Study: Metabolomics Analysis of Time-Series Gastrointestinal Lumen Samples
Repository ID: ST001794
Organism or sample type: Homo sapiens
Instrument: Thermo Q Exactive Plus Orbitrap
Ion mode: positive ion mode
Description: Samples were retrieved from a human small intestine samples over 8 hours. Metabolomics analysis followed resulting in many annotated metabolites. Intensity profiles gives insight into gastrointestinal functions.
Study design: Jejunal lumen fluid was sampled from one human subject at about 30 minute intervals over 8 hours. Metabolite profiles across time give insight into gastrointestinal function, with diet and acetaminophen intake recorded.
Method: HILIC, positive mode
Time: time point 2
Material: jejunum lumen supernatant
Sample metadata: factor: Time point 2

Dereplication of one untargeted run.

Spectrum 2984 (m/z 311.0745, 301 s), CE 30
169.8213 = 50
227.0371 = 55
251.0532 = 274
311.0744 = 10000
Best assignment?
The ion is C12H16NaO8+.
Chance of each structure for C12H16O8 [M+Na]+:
  CC(=O)OC1C2COC(O2)C(OC(C)=O)C1OC(C)=O (8%)
  CC(=O)OCC1OC2OC2C(OC(C)=O)C1OC(C)=O (5%)
  none of these (87%)
Assigned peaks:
  251.0532: C10H12NaO6+ loss of C2H4O2
  311.0744: C12H16NaO8+ (precursor)

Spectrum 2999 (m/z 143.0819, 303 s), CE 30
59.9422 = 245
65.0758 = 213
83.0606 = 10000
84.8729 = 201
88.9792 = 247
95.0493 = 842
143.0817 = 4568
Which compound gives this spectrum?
The ion is C6H11N2O2+. Class: Carboxylic acids and derivatives.
Assigned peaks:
  83.0606: C4H7N2+ loss of C2H4O2
  143.0817: C6H11N2O2+ (precursor)

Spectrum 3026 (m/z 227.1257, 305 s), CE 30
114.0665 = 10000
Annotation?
The ion is C8H15N6O2+.
Assigned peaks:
  114.0665: C4H8N3O+

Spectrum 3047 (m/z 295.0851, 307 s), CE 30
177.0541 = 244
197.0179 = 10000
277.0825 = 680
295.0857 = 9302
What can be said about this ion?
Unknown.

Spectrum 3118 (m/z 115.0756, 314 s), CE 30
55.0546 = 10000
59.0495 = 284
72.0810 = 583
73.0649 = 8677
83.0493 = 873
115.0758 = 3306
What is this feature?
The ion is C6H11O2+.
Assigned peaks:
  55.0546: C4H7+ loss of C2H4O2
  73.0649: C4H9O+ loss of C2H2O
  83.0493: C5H7O+ loss of CH4O
  115.0758: C6H11O2+ (precursor)

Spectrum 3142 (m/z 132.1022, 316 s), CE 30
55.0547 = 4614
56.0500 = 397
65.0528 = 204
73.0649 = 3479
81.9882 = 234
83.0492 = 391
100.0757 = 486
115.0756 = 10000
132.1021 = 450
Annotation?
The ion is C6H14NO2+.
Assigned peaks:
  55.0547: C4H7+ loss of C2H7NO2
  73.0649: C4H9O+ loss of C2H5NO
  100.0757: C5H10NO+ loss of CH4O
  115.0756: C6H11O2+ loss of NH3
  132.1021: C6H14NO2+ (precursor)

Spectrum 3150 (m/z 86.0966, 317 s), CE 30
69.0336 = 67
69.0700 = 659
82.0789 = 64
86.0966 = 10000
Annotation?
The ion is C5H12N+. May be an in-source fragment.
Assigned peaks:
  69.0700: C5H9+ loss of NH3
  86.0966: C5H12N+ (precursor)

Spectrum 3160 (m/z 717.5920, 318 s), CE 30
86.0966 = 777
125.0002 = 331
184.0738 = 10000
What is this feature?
[M+H]+ of SM 35:1;O2, C40H81N2O6P (rule-based lipid annotation).
Assigned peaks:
  86.0966: C5H12N+
  184.0738: C5H15NO4P+

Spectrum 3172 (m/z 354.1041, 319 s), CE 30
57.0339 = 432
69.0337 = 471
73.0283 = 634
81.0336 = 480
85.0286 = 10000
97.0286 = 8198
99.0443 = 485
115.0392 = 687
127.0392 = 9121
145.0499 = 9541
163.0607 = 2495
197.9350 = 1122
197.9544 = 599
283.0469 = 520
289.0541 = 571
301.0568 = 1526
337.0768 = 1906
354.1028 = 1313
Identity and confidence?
The ion is C12H20NO11+.
Assigned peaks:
  57.0339: C3H5O+
  69.0337: C4H5O+
  73.0283: C3H5O2+
  81.0336: C5H5O+
  85.0286: C4H5O2+
  97.0286: C5H5O2+
  99.0443: C5H7O2+
  115.0392: C5H7O3+
  127.0392: C6H7O3+
  145.0499: C6H9O4+
  163.0607: C6H11O5+
  301.0568: C12H13O9+ loss of 2 H2O + NH3
  337.0768: C12H17O11+ loss of NH3
  354.1028: C12H20NO11+ (precursor)

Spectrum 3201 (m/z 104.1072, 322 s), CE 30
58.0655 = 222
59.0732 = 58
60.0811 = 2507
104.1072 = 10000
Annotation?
[M]+ of C5H14NO: Choline, C[N+](C)(C)CCO. Class: Organonitrogen compounds.
Chance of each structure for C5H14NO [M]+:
  Choline, C[N+](C)(C)CCO (93%)
  none of these (7%)
Assigned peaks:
  58.0655: C3H8N+ dimethyliminium
  60.0811: C3H10N+ protonated trimethylamine
  104.1072: C5H14NO+ (precursor)

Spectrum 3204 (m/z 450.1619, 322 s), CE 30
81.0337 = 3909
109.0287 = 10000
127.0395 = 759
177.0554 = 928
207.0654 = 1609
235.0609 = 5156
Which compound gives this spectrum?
Likely formula C18H24O12 ([M+NH4]+, ion C18H28NO12+).
Assigned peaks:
  81.0337: C5H5O+
  109.0287: C6H5O2+
  127.0395: C6H7O3+
  177.0554: C10H9O3+
  207.0654: C11H11O4+
  235.0609: C12H11O5+

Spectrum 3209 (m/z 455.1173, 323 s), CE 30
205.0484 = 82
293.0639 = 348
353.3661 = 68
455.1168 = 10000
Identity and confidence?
The ion is C18H24NaO12+.
Chance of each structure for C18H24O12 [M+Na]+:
  Griselinoside, COC(=O)C1=COC(OC2OC(CO)C(O)C(O)C2O)C2C(C(=O)OC)CC(=O)C12 (37%)
  Asperulosidic acid, CC(=O)OCC1=CC(O)C2C(C(=O)O)=COC(OC3OC(CO)C(O)C(O)C3O)C12 (9%)
  none of these (54%)
Assigned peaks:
  205.0484: C9H10NaO4+
  293.0639: C12H14NaO7+
  455.1168: C18H24NaO12+ (precursor)

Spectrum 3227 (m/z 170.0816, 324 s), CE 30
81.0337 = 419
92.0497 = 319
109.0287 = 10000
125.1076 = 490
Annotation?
The ion is C8H12NO3+.
Assigned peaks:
  81.0337: C5H5O+ loss of C3H7NO2
  109.0287: C6H5O2+ loss of C2H7NO

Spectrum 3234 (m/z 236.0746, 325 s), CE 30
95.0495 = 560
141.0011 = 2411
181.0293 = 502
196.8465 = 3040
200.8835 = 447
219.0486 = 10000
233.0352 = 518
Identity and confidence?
[M+NH4]+ of C12H10O2S: Diphenylsulfone, O=S(=O)(c1ccccc1)c1ccccc1. Class: Benzene and substituted derivatives.
Chance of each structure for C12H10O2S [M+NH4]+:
  Diphenylsulfone, O=S(=O)(c1ccccc1)c1ccccc1 (93%)
  none of these (7%)
Assigned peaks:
  95.0495: C6H7O+
  141.0011: C6H5O2S+ from *S(=O)(=O)c1ccccc1
  219.0486: C12H11O2S+ loss of NH3

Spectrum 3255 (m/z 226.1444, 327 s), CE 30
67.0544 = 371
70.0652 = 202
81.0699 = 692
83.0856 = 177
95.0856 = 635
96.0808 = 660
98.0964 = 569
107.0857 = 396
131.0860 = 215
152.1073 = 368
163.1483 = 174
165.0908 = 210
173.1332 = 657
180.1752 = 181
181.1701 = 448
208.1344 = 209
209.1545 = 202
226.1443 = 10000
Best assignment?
The ion is C12H20NO3+.
Assigned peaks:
  67.0544: C5H7+
  70.0652: C4H8N+
  81.0699: C6H9+
  83.0856: C6H11+
  95.0856: C7H11+
  96.0808: C6H10N+
  98.0964: C6H12N+
  107.0857: C8H11+
  131.0860: C10H11+ loss of C2H9NO3
  152.1073: C9H14NO+ loss of C3H6O2
  165.0908: C10H13O2+ loss of C2H7NO
  208.1344: C12H18NO2+ loss of H2O
  226.1443: C12H20NO3+ (precursor)

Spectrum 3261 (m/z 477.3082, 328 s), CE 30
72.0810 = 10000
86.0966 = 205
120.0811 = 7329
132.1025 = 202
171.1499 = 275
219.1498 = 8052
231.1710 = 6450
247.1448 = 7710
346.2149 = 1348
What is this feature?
Likely formula C25H40N4O5 ([M+H]+, ion C25H41N4O5+).
Chance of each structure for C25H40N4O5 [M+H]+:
  CC(C)CC(NC(=O)C(NC(=O)C(NC(=O)C(N)Cc1ccccc1)C(C)C)C(C)C)C(=O)O (in silico) (11%)
  CCC(C)C(NC(=O)C(NC(=O)C(NC(=O)C(N)Cc1ccccc1)C(C)C)C(C)C)C(=O)O (in silico) (3%)
  none of these (86%)
Assigned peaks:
  72.0810: C4H10N+
  120.0811: C8H10N+
  219.1498: C13H19N2O+
  231.1710: C11H23N2O3+
  247.1448: C14H19N2O2+

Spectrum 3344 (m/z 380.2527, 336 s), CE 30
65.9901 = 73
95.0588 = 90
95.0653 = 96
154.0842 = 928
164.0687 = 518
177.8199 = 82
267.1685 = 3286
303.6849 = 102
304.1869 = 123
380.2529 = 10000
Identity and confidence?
Likely formula C18H35N3O4 ([M+Na]+, ion C18H35N3NaO4+).
Chance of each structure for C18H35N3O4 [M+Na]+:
  Leu-Ile-Ile, CCC(C)C(NC(=O)C(NC(=O)C(N)CC(C)C)C(C)CC)C(=O)O (4%)
  Leu-Leu-Ile, CCC(C)C(NC(=O)C(CC(C)C)NC(=O)C(N)CC(C)C)C(=O)O (4%)
  Leu-leu-leu, CC(C)CC(N)C(=O)NC(CC(C)C)C(=O)NC(CC(C)C)C(=O)O (4%)
  Ile-Leu-Ile, CCC(C)C(N)C(=O)NC(CC(C)C)C(=O)NC(C(=O)O)C(C)CC (3%)
  none of these (85%)
Assigned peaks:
  154.0842: C6H13NNaO2+
  164.0687: C7H11NNaO2+
  267.1685: C12H24N2NaO3+
  380.2529: C18H35N3NaO4+ (precursor)

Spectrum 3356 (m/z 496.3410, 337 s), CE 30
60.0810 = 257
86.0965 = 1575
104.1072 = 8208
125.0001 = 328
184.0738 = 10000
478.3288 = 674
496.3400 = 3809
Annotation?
Fragments are those of a lysophosphatidylcholine. Mass fits LPC 16:0, C24H50NO7P, as [M+H]+.
Assigned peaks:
  86.0965: C5H12N+
  104.1072: C5H14NO+
  184.0738: C5H15NO4P+
  478.3288: C24H49NO6P+ loss of H2O
  496.3400: C24H51NO7P+ (precursor)

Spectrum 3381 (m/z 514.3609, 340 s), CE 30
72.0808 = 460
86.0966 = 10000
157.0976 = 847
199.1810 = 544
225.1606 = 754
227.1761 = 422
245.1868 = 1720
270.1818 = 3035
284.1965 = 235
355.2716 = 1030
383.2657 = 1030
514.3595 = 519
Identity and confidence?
Likely formula C25H47N5O6 ([M+H]+, ion C25H48N5O6+).
Assigned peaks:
  72.0808: C4H10N+
  86.0966: C5H12N+
  157.0976: C7H13N2O2+
  199.1810: C11H23N2O+
  225.1606: C12H21N2O2+
  227.1761: C12H23N2O2+
  245.1868: C12H25N2O3+
  270.1818: C13H24N3O3+
  355.2716: C18H35N4O3+
  383.2657: C19H35N4O4+
  514.3595: C25H48N5O6+ (precursor)

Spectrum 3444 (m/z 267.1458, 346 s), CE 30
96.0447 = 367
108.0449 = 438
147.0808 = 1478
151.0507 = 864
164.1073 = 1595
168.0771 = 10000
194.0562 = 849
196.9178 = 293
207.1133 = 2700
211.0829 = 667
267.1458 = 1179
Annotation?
Likely formula C12H18N4O3 ([M+H]+, ion C12H19N4O3+).
Assigned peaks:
  108.0449: C6H6NO+
  147.0808: C10H11O+
  151.0507: C7H7N2O2+
  164.1073: C10H14NO+
  168.0771: C7H10N3O2+ loss of C5H9NO
  194.0562: C8H8N3O3+ loss of C4H11N
  207.1133: C11H15N2O2+ loss of CH4N2O
  211.0829: C8H11N4O3+ loss of C4H8
  267.1458: C12H19N4O3+ (precursor)
